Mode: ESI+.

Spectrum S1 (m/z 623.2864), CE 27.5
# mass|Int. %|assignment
105.0703|2|C8H9+
429.2094|6|C31H27NO+•
443.2278|3|
458.2527|3|
459.2173|4|
472.2261|4|
473.2347|2|C31H29N4O+ (C5H10O5 lost)
476.2138|3|C34H26N3+ (C2H13NO6 lost)
477.2253|3|
485.2348|6|C32H29N4O+ (C4H10O5 lost)
487.2536|4|
503.2436|3|
517.2607|4|
531.2397|4|C33H31N4O3+ (C3H8O3 lost)
545.2549|43|C34H33N4O3+ (C2H6O3 lost)
563.2618|17|
605.2761|5|C36H37N4O5+ (H2O lost)
623.2863|100|C36H39N4O6+ (precursor)
What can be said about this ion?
Likely formula C36H38N4O6 ([M+H]+, ion C36H39N4O6+). Likely class: Tetrapyrroles and derivatives.
Structure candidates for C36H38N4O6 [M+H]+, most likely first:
  C=Cc1c(C)c2cc3nc(cc4nc(cc5[nH]c(cc1[nH]2)c(C)c5CCC(=O)O)C(CCC(=O)O)=C4C)C(C)=C3C(C)OC(C)=O (0.10)
  C=Cc1c(C)c2cc3nc(cc4nc(cc5[nH]c(cc1[nH]2)c(C)c5C(C)OC(C)=O)C(C)=C4CCC(=O)O)C(CCC(=O)O)=C3C (0.05)
  none of these (0.85)

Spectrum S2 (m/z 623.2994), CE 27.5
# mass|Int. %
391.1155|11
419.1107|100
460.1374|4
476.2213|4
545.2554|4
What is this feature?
Not annotated.

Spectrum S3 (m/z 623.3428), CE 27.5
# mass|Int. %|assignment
55.0551|21|C4H7+
61.0293|23|C2H5O2+
67.0551|37|C5H7+
79.0549|32|C6H7+
81.0706|38|C6H9+
91.0548|38|C7H7+
93.0704|30|C7H9+
95.0860|26|C7H11+
105.0704|35|C8H9+
117.0702|28|C9H9+
119.0858|22|C9H11+
129.0699|34|C10H9+
131.0857|37|C10H11+
145.1013|23|C11H13+
351.2314|44|C24H31O2+
369.2419|31|C24H33O3+
443.2797|100|C27H39O5+ (C6H12O6 lost)
461.2900|69|C27H41O6+ (C6H10O5 lost)
Identity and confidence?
Ion formula C33H51O11+; adduct and structure open.

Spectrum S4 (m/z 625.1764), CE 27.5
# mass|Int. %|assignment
165.0184|9|C8H5O4+
298.0473|19|C16H10O6+•
301.0710|8|C16H13O6+
313.0706|100|C17H13O6+
324.0635|10|
325.0715|8|C18H13O6+
328.0577|16|C17H12O7+•
339.0861|15|C19H15O6+
343.0814|76|C18H15O7+
353.1024|16|C20H17O6+
367.0814|45|C20H15O7+
379.0815|13|
391.0818|11|
397.0922|28|C21H17O8+
409.0922|23|
427.1028|28|C22H19O9+ (C6H14O7 lost)
445.1132|37|C22H21O10+ (C6H12O6 lost)
463.1255|8|
Best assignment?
Ion formula C28H33O16+; adduct and structure open.

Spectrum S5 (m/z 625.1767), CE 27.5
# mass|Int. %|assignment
151.0392|29|C8H7O3+
325.0706|74|C18H13O6+
337.0707|47|C19H13O6+
355.0814|100|C19H15O7+
367.0814|60|C20H15O7+
379.0814|27|
385.0923|25|C20H17O8+
409.0920|51|
421.0923|28|
439.1031|48|
451.1028|25|
457.1133|40|C23H21O10+ (C5H12O6 lost)
469.1135|37|
487.1240|96|C24H23O11+ (C4H10O5 lost)
511.1235|30|C26H23O11+ (C2H10O5 lost)
541.1348|24|C27H25O12+ (CH8O4 lost)
553.1345|27|C28H25O12+ (H8O4 lost)
571.1450|29|C28H27O13+ (3 H2O lost)
Identity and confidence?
Ion formula C28H33O16+; adduct and structure open.

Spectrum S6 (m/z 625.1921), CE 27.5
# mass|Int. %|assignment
69.0343|5|C4H5O+
85.0291|7|C4H5O2+
105.0703|3|
131.0494|3|
146.0364|4|
147.0440|3|
161.0600|7|C10H9O2+
171.0806|7|C12H11O+
255.0653|100|C15H11O4+
283.0602|39|C16H11O5+
284.0679|18|C16H12O5+•
285.0759|22|C16H13O5+
433.1285|5|C25H21O7+ (C7H12O6 lost)
445.1287|29|C26H21O7+ (C6H12O6 lost)
463.1390|78|C26H23O8+ (C6H10O5 lost)
625.1917|23|C32H33O13+ (precursor)
What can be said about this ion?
Likely formula C32H32O13 ([M+H]+, ion C32H33O13+). Likely class: Isoflavonoids.
Structure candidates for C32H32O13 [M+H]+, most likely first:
  COc1ccc(-c2coc3c4c(ccc3c2=O)OC(c2ccc(O)c(OC)c2)C(COC2OC(CO)C(O)C(O)C2O)O4)cc1 (in silico) (0.15)
  none of these (0.85)

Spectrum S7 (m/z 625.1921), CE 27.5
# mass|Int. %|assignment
103.0548|3|
105.0703|4|
131.0494|5|C9H7O+
133.0650|3|
146.0365|4|
161.0599|6|C10H9O2+
171.0807|9|C12H11O+
255.0653|100|C15H11O4+
283.0604|39|C16H11O5+
284.0679|16|C16H12O5+•
285.0758|23|C16H13O5+
413.1023|4|C25H17O6+
445.1288|22|C26H21O7+ (C6H12O6 lost)
463.1390|29|C26H23O8+ (C6H10O5 lost)
475.1393|5|C27H23O8+ (C5H10O5 lost)
493.1496|17|C27H25O9+ (C5H8O4 lost)
625.1917|42|C32H33O13+ (precursor)
Which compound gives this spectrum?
Likely formula C32H32O13 ([M+H]+, ion C32H33O13+).
Structure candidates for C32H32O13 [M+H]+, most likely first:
  COc1ccc(-c2coc3c4c(ccc3c2=O)OC(c2ccc(O)c(OC)c2)C(COC2OC(CO)C(O)C(O)C2O)O4)cc1 (in silico) (0.15)
  none of these (0.85)

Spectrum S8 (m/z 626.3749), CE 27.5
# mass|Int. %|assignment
69.0707|41|C5H9+
81.0707|58|C6H9+
83.0862|25|C6H11+
85.0292|34|C4H5O2+
91.0549|24|C7H7+
93.0705|86|C7H9+
95.0497|24|C6H7O+
95.0861|64|C7H11+
97.0290|23|C5H5O2+
105.0703|24|C8H9+
107.0860|32|C8H11+
109.1018|41|C8H13+
121.1016|54|C9H13+
123.1170|37|C9H15+
147.1169|27|C11H15+
289.2534|53|C20H33O+
307.2629|100|C20H35O2+
325.2737|26|C20H37O3+
What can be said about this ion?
Likely formula C29H52O13 ([M+NH4]+, ion C29H56NO13+).

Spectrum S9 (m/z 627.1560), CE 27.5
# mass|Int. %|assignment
85.0291|6|C4H5O2+
137.0235|3|
153.0183|3|
229.0497|4|
303.0500|100|C15H11O7+
465.1033|6|C21H21O12+ (C6H10O5 lost)
Identity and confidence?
Quercetin 3-O-sophoroside, O=c1c(OC2OC(CO)C(O)C(O)C2OC2OC(CO)C(O)C(O)C2O)c(-c2ccc(O)c(O)c2)oc2cc(O)cc(O)c12 or a close isomer (C27H30O17, [M+H]+).
Structure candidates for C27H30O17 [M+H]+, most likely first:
  q-Gal-glu, O=c1c(OC2OC(CO)C(O)C(O)C2O)c(-c2ccc(O)c(O)c2)oc2cc(OC3OC(CO)C(O)C(O)C3O)cc(O)c12 (0.24)
  Quercetin 3-gentiobioside, O=c1c(OC2OC(COC3OC(CO)C(O)C(O)C3O)C(O)C(O)C2O)c(-c2ccc(O)c(O)c2)oc2cc(O)cc(O)c12 (0.07)
  Quercetin 3-O-sophoroside, O=c1c(OC2OC(CO)C(O)C(O)C2OC2OC(CO)C(O)C(O)C2O)c(-c2ccc(O)c(O)c2)oc2cc(O)cc(O)c12 (0.07)
  Quercetin-3,4'-O-di-beta-glucoside, O=c1c(OC2OC(CO)C(O)C(O)C2O)c(-c2ccc(OC3OC(CO)C(O)C(O)C3O)c(O)c2)oc2cc(O)cc(O)c12 (0.04)
  Quercetin 3-beta-laminaribioside, O=c1c(OC2OC(CO)C(O)C(OC3OC(CO)C(O)C(O)C3O)C2O)c(-c2ccc(O)c(O)c2)oc2cc(O)cc(O)c12 (0.04)
  none of these (0.54)

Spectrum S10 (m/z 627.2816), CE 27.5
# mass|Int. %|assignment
174.0918|6|C11H12NO+
187.1226|4|C12H15N2+
243.1132|22|C14H15N2O2+
267.1134|7|C16H15N2O2+
325.1549|7|C19H21N2O3+
327.1351|7|C18H19N2O4+
344.1392|5|C21H18N3O2+
356.1391|4|C22H18N3O2+
432.1948|4|
465.1884|12|
479.2037|5|
493.2300|4|
507.2409|5|
535.2358|7|
549.2504|13|C33H33N4O4+ (C2H6O3 lost)
567.2607|62|C33H35N4O5+ (C2H4O2 lost)
595.2551|44|C34H35N4O6+ (CH4O lost)
627.2815|100|C35H39N4O7+ (precursor)
What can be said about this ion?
Likely formula C35H38N4O7 ([M+H]+, ion C35H39N4O7+).
Structure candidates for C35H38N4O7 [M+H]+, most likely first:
  C=CC1=C(C)C(=CC2=NC(=C3c4[nH]c(Cc5[nH]c(C=O)c(C)c5CC)c(C)c4C(=O)C3C(=O)OC)C(CCC(=O)O)C2C)NC1=O (0.11)
  none of these (0.89)

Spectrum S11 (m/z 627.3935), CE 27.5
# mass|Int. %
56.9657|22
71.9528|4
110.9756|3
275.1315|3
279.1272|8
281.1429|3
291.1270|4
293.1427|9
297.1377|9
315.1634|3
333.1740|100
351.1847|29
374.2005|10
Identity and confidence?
Unknown.

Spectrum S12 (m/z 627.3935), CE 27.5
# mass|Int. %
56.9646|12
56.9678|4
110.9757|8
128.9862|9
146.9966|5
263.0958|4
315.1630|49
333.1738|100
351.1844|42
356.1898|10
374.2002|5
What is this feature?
Unassigned.

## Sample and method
Organism listed for the study: Amorpha fruticosa
Instrument: Q Exactive
Data set: Reference metabolome of Amorpha fruticosa, several tissues, redundant spectra removed
